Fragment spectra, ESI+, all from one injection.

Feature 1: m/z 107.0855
56.9653|0.010
65.0390|0.071 [C5H5+]
67.0546|0.021
79.0545|0.141 [C6H7+]
91.0543|0.958 [C7H7+]
92.0620|0.023
95.0490|0.013
105.0700|0.450
107.0856|1.000 [C8H11+ (precursor)]
What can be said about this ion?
The ion is C8H11+. Eluted at 334 s.

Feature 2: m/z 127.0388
53.0391|0.100 [C4H5+]
57.9353|0.078
69.0338|0.150 [C4H5O+]
81.0337|1.000 [C5H5O+]
84.9599|0.082
95.0491|0.134
109.0285|0.316 [C6H5O2+]
116.9720|0.094
118.9673|0.093
127.0390|0.106 [C6H7O3+ (precursor)]
What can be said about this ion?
The ion is C6H7O3+. Eluted at 335 s.

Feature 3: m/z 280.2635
55.0547|0.058 [C4H7+]
67.0545|0.168 [C5H7+]
69.0701|0.091 [C5H9+]
79.0542|0.082 [C6H7+]
81.0700|0.133 [C6H9+]
93.0698|0.087 [C7H9+]
95.0855|0.163 [C7H11+]
135.0801|0.083 [C9H11O+]
250.2530|0.094 [C17H32N+]
280.2632|1.000 [C18H34NO+ (precursor)]
What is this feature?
The ion is C18H34NO+. Eluted at 338 s.

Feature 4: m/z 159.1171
76.9332|0.040
90.9768|0.070
91.0544|0.054 [C7H7+]
100.0756|0.047
105.0699|0.095 [C8H9+]
117.0698|0.336 [C9H9+]
117.9595|0.098
131.0856|0.347 [C10H11+]
135.9700|0.039
159.1169|1.000 [C12H15+ (precursor)]
Identity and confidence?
The ion is C12H15+. Eluted at 340 s.

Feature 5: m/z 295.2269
67.0546|0.354 [C5H7+]
81.0701|0.522 [C6H9+]
93.0700|0.551 [C7H9+]
95.0855|0.403 [C7H11+]
107.0856|0.361 [C8H11+]
111.0805|0.533 [C7H11O+]
133.0648|0.737 [C9H9O+]
133.1012|0.419 [C10H13+]
277.2163|0.997 [C18H29O2+]
295.2270|1.000 [C18H31O3+ (precursor)]
Identity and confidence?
The ion is C18H31O3+. Eluted at 341 s.

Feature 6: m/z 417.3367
107.0853|0.064 [C8H11+]
109.1011|0.069 [C8H13+]
119.0857|1.000 [C9H11+]
120.0890|0.479
121.0926|0.123
125.0963|0.194 [C8H13O+]
133.1015|0.081 [C10H13+]
215.1787|0.323 [C16H23+]
381.3143|0.089
417.3380|0.268 [C27H45O3+ (precursor)]
What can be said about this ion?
The ion is C27H45O3+. Eluted at 342 s.
Possible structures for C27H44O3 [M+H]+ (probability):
Secalciferol, C=C1CCC(O)CC1=CC=C1CCCC2(C)C1CCC2C(C)CCC(O)C(C)(C)O (0.16)
CC1CCC2(OC1)OC1CC3C4CCC5CCCCC5(C)C4CCC3(C)C1(O)C2C (0.14)
Tigogenin, CC1CCC2(OC1)OC1CC3C4CCC5CC(O)CCC5(C)C4CCC3(C)C1C2C (0.12)
CC1=C(CCC(C)CO)OC2CC3C4CCC5CC(O)CCC5(C)C4CCC3(C)C12 (0.10)
CC1COC(C2OC3CC4C5CCC6CC(O)CCC6(C)C5CCC4(C)C3C2C)C1 (0.09)
other (0.39)

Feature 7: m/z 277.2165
67.0546|0.181 [C5H7+]
79.0545|0.217 [C6H7+]
81.0701|0.302 [C6H9+]
93.0700|0.530 [C7H9+]
95.0856|0.200 [C7H11+]
107.0856|0.328 [C8H11+]
121.1012|0.239 [C9H13+]
135.1169|0.303 [C10H15+]
149.1326|0.193 [C11H17+]
277.2163|1.000 [C18H29O2+ (precursor)]
Annotation?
The ion is C18H29O2+. Eluted at 344 s.

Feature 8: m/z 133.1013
55.0547|0.030
79.0543|0.038 [C6H7+]
89.0022|0.033
91.0543|0.350 [C7H7+]
93.0700|0.021
105.0699|0.891 [C8H9+]
123.0802|0.033
123.9642|0.026
131.0859|0.080
133.1012|1.000 [C10H13+ (precursor)]
What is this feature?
The ion is C10H13+. Eluted at 345 s.

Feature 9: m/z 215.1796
95.0856|0.072 [C7H11+]
105.0699|0.080 [C8H9+]
107.0855|0.075 [C8H11+]
119.0856|0.090 [C9H11+]
121.1012|0.081 [C9H13+]
133.1012|0.107 [C10H13+]
145.1012|0.090 [C11H13+]
159.1169|0.140 [C12H15+]
173.1325|0.081 [C13H17+]
215.1796|1.000 [C16H23+ (precursor)]
Annotation?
The ion is C16H23+. Eluted at 348 s.

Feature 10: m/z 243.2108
81.0700|0.111 [C6H9+]
95.0856|0.119 [C7H11+]
121.1014|0.071 [C9H13+]
133.1011|0.073 [C10H13+]
135.1167|0.109 [C10H15+]
147.1168|0.122 [C11H15+]
149.1324|0.096 [C11H17+]
161.1327|0.084 [C12H17+]
187.1481|0.120 [C14H19+]
243.2107|1.000 [C18H27+ (precursor)]
Annotation?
The ion is C18H27+. Eluted at 348 s.

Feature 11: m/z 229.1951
81.0701|0.073 [C6H9+]
95.0856|0.122 [C7H11+]
119.0851|0.098 [C9H11+]
133.1012|0.161 [C10H13+]
135.1166|0.144 [C10H15+]
145.1007|0.072 [C11H13+]
151.0385|0.072
173.1329|0.066 [C13H17+]
187.1483|0.090 [C14H19+]
229.1951|1.000 [C17H25+ (precursor)]
What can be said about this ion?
The ion is C17H25+. Eluted at 349 s.

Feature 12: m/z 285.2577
81.0701|0.211 [C6H9+]
95.0856|0.221 [C7H11+]
109.1013|0.172 [C8H13+]
135.1168|0.238 [C10H15+]
149.1325|0.206 [C11H17+]
161.1324|0.191 [C12H17+]
175.1482|0.226 [C13H19+]
189.1636|0.233 [C14H21+]
203.1795|0.184 [C15H23+]
285.2581|1.000 [C21H33+ (precursor)]
Annotation?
The ion is C21H33+. Likely class: Steroids and steroid derivatives. Eluted at 351 s.
Possible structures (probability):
pregnanediol, CC(O)C1CCC2C3CCC4CC(O)CCC4(C)C3CCC12C as [M+H-2H2O]+ (0.46)
5alpha-pregnene-3beta-ol, C=CC1CCC2C3CCC4CC(O)CCC4(C)C3CCC12C as [M+H-H2O]+ (0.04)
other (0.50)

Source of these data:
Source given for the study: environmental samples
Mass spectrometer: Q Exactive
Method: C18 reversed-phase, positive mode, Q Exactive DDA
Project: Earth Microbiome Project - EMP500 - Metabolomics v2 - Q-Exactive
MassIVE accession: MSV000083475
